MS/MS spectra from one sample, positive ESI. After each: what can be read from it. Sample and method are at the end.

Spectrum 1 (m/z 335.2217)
81.0701 6 C6H9+
83.0857 6 C6H11+
93.0700 10 C7H9+
95.0492 7 C6H7O+
95.0856 11 C7H11+
97.0649 8 C6H9O+
105.0699 9 C8H9+
109.0649 11 C7H9O+
109.1012 5 C8H13+
119.0857 11 C9H11+
121.0649 12 C8H9O+
123.0805 9 C8H11O+
127.0754 11 C7H11O2+
133.1012 6 C10H13+
135.0805 9 C9H11O+
137.0962 10 C9H13O+
145.1013 6 C11H13+
147.0803 5 C10H11O+
147.1168 6 C11H15+
149.0963 5 C10H13O+
161.0963 7 C11H13O+
163.1118 7 C11H15O+
171.1169 5 C13H15+
175.1119 7 C12H15O+
177.0911 9 C11H13O2+
187.1118 9 C13H15O+
189.1273 8 C13H17O+
193.1224 12 C12H17O2+
205.1224 8 C13H17O2+
217.1225 5 C14H17O2+
233.1537 13 C15H21O2+
285.1852 8 C19H25O2+ (CH6O2 lost)
292.1670 5 C17H24O4+•
303.1957 26 C19H27O3+ (CH4O lost)
317.2115 13 C20H29O3+ (H2O lost)
335.2218 100 C20H31O4+ precursor
ID: The ion is C20H31O4+. Confidence 1.00. Retention 10.4 min.

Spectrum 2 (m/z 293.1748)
81.0703 5 C6H9+
95.0856 3
107.0856 3
109.1013 3
121.1011 3
123.1169 2
131.0853 3
133.1014 4 C10H13+
135.0807 3
135.1168 2
149.0956 3
153.0551 2
159.0806 4
159.1174 3
161.0963 12 C11H13O+
173.1324 2
177.0911 16 C11H13O2+
181.0496 3
191.1063 3
191.1430 3
195.1009 2
195.1382 3
203.1071 5 C13H15O2+ (C4H10O2 lost)
205.0864 4
209.1172 13 C12H17O3+ (C5H8O lost)
215.1433 3
218.1304 4
219.1016 2
219.1380 7 C14H19O2+ (C3H6O2 lost)
233.1541 6 C15H21O2+ (C2H4O2 lost)
237.1124 14 C13H17O4+ (C4H8 lost)
251.1645 6 C15H23O3+ (C2H2O lost)
261.1487 100 C16H21O3+ (CH4O lost)
265.1800 3
275.2005 2
293.1751 31 C17H25O4+ precursor
ID: The ion is C17H25O4+. Confidence 1.00. Retention 10.4 min.

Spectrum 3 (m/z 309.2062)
85.0640 2
137.0598 4 C8H9O2+
165.0548 3
193.1225 100 C12H17O2+
221.1180 26 C13H17O3+ (C5H12O lost)
221.1535 34 C14H21O2+ (C4H8O2 lost)
253.1436 9 C14H21O4+ (C4H8 lost)
277.1801 6 C17H25O3+ (CH4O lost)
ID: The ion is C18H29O4+. Confidence 0.99. Retention 10.5 min.

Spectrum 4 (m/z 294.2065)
161.0963 34 C11H13O+
165.0549 18 C9H9O3+
175.1119 9 C12H15O+
179.1068 8 C11H15O2+
203.1067 41
221.1175 100 C13H17O3+ (C4H11N lost)
277.1804 3
ID: The ion is C17H28NO3+. Likely class: Benzene and substituted derivatives. Confidence 1.00. Retention 10.5 min.

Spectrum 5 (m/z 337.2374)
79.0545 4 C6H7+
81.0701 8 C6H9+
91.0543 2 C7H7+
93.0699 11 C7H9+
95.0492 3 C6H7O+
95.0856 6 C7H11+
97.0649 3 C6H9O+
97.1013 3 C7H13+
105.0699 4 C8H9+
107.0855 5 C8H11+
109.0649 6 C7H9O+
119.0856 4 C9H11+
121.0649 3 C8H9O+
121.1012 15 C9H13+
123.0804 5 C8H11O+
127.0754 6 C7H11O2+
131.0856 4 C10H11+
133.1012 3 C10H13+
135.0804 2 C9H11O+
135.1168 3 C10H15+
139.1117 8 C9H15O+
145.1012 3 C11H13+
147.1168 2 C11H15+
149.0962 3 C10H13O+
159.1168 2 C12H15+
163.1118 2 C11H15O+
173.1326 3 C13H17+
191.1431 4 C13H19O+
203.1276 4 C10H19O4+
221.1536 3 C14H21O2+
235.1693 16 C15H23O2+
259.2057 2 C18H27O+ (C2H6O3 lost)
287.2008 7 C19H27O2+ (CH6O2 lost)
305.2113 31 C19H29O3+ (CH4O lost)
319.2270 8 C20H31O3+ (H2O lost)
337.2375 100 C20H33O4+ precursor
ID: The ion is C20H33O4+. Confidence 1.00. Retention 10.5 min.

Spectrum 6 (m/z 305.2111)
81.0701 4 C6H9+
91.0541 3 C7H7+
93.0700 7 C7H9+
95.0493 5 C6H7O+
95.0857 7 C7H11+
97.0649 7 C6H9O+
105.0700 4 C8H9+
107.0856 4 C8H11+
109.0649 6 C7H9O+
109.1014 4 C8H13+
119.0856 3 C9H11+
121.0649 40 C8H9O+
121.1013 3 C9H13+
131.0854 3 C10H11+
133.1011 3 C10H13+
135.0805 13 C9H11O+
137.0962 2 C9H13O+
143.0857 2 C11H11+
145.1013 4 C11H13+
147.0807 3 C10H11O+
147.1166 3 C11H15+
149.0963 3 C10H13O+
151.1120 3 C10H15O+
159.1171 3 C12H15+
163.1119 26 C11H15O+
165.1278 3
171.1168 5 C13H15+
177.1276 7 C12H17O+
185.1327 4 C14H17+
189.1276 6 C13H17O+
191.1431 5 C13H19O+
213.1277 3
249.1488 15 C15H21O3+ (C4H8 lost)
287.2010 6 C19H27O2+ (H2O lost)
287.2372 3
305.2118 100 C19H29O3+ precursor
ID: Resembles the [M+H-H2O]+ spectrum of FA 18:3;O (m/z 277.2162); the precursor differs by +CO. Ion formula C19H29O3+. Treat the relationship as a lead only. Retention 10.6 min.

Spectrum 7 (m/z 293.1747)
81.0700 2
95.0856 4
107.0855 3
109.1012 3
123.0809 2
123.1168 2
135.1167 3
149.0235 100 C8H5O3+
151.1119 2
163.0391 40 C9H7O3+
181.0500 4
191.1065 3
201.1644 2
209.1177 6 C12H17O3+ (C5H8O lost)
219.1014 4
233.1534 2
237.1120 12 C13H17O4+ (C4H8 lost)
257.2264 6
261.1508 6
275.1639 4 C17H23O3+ (H2O lost)
275.2371 6
293.1788 3
ID: The ion is C17H25O4+. Likely class: Benzene and substituted derivatives. Confidence 1.00. Retention 10.7 min.

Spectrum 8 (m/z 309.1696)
81.0702 10 C6H9+
83.0857 3
93.0700 8 C7H9+
94.0734 3
95.0856 12 C7H11+
96.0887 3
97.0649 7 C6H9O+
104.0619 3
105.0700 5 C8H9+
107.0859 6 C8H11+
109.0650 36 C7H9O+
109.1010 6 C8H13+
110.0682 32
111.0705 11
119.0858 6 C9H11+
120.0890 5
121.1013 6 C9H13+
123.0803 4
123.1169 3
133.1016 3
147.1169 4
161.1328 3
165.1274 3
166.1310 3
167.1335 3
207.1018 18 C12H15O3+
231.1386 5 C15H19O2+ (C2H6O3 lost)
249.2204 4
252.1677 16
253.1703 36
263.1645 89 C16H23O3+ (CH2O2 lost)
263.2281 3
277.2163 8
291.1595 100 C17H23O4+ (H2O lost)
291.2238 28
309.1712 12 C17H25O5+ precursor
ID: The ion is C17H25O5+. Confidence 0.96. Retention 10.7 min.

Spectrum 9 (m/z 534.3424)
111.0443 2
153.0546 6 C8H9O3+
181.0495 7 C9H9O4+
191.1069 4 C12H15O2+
207.1388 3
209.1173 90 C12H17O3+
219.1015 4
237.1123 100 C13H17O4+
265.1806 4
293.1748 24 C17H25O4+
461.2532 24 C26H37O7+ (C4H11N lost)
517.3160 34 C30H45O7+ (NH3 lost)
ID: Ion C30H48NO7+, likely [M+NH4]+ of C30H44O7; structure open. Confidence 0.93. Retention 11.0 min.

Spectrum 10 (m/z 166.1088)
83.0241 4
84.0274 3
124.0870 12 C6H10N3+ (CH2N2 lost)
125.0822 100 C5H9N4+ (C2H3N lost)
149.0822 17 C7H9N4+ (NH3 lost)
166.1089 30 C7H12N5+ precursor
ID: The ion is C7H12N5+. Confidence 1.00. Retention 11.7 min.

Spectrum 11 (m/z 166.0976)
124.0871 100 C6H10N3+ (C2H2O lost)
125.0712 8 C6H9N2O+ (C2H3N lost)
125.0823 28
149.0821 5
166.0976 25 C8H12N3O+ precursor
ID: Ion C8H12N3O+, likely [M+H]+ of C8H11N3O; structure open. Likely class: Organonitrogen compounds. Confidence 0.99. Retention 12.1 min.
Chance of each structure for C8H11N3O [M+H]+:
  N-(2,5-dimethylpyrimidin-4-yl)acetamide, CC(=O)Nc1nc(C)ncc1C (in silico) 0.08
  N-(2,6-dimethylpyrimidin-4-yl)acetamide, CC(=O)Nc1cc(C)nc(C)n1 (in silico) 0.06
  N-(4,6-dimethylpyrimidin-2-yl)acetamide, CC(=O)Nc1nc(C)cc(C)n1 0.06
  none of these 0.80

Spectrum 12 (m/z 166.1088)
83.0243 5
84.0275 2
124.0870 64 C6H10N3+ (CH2N2 lost)
125.0822 100 C5H9N4+ (C2H3N lost)
149.0821 17 C7H9N4+ (NH3 lost)
166.1091 24 C7H12N5+ precursor
ID: The ion is C7H12N5+. Confidence 1.00. Retention 12.7 min.

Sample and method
Source given for the study: Ocean Environmental Samples
Instrument: Q Exactive
Method: Q Exactive LC-MS
Project: 220420 PlumesBlooms EnvMetabOrbi
Repository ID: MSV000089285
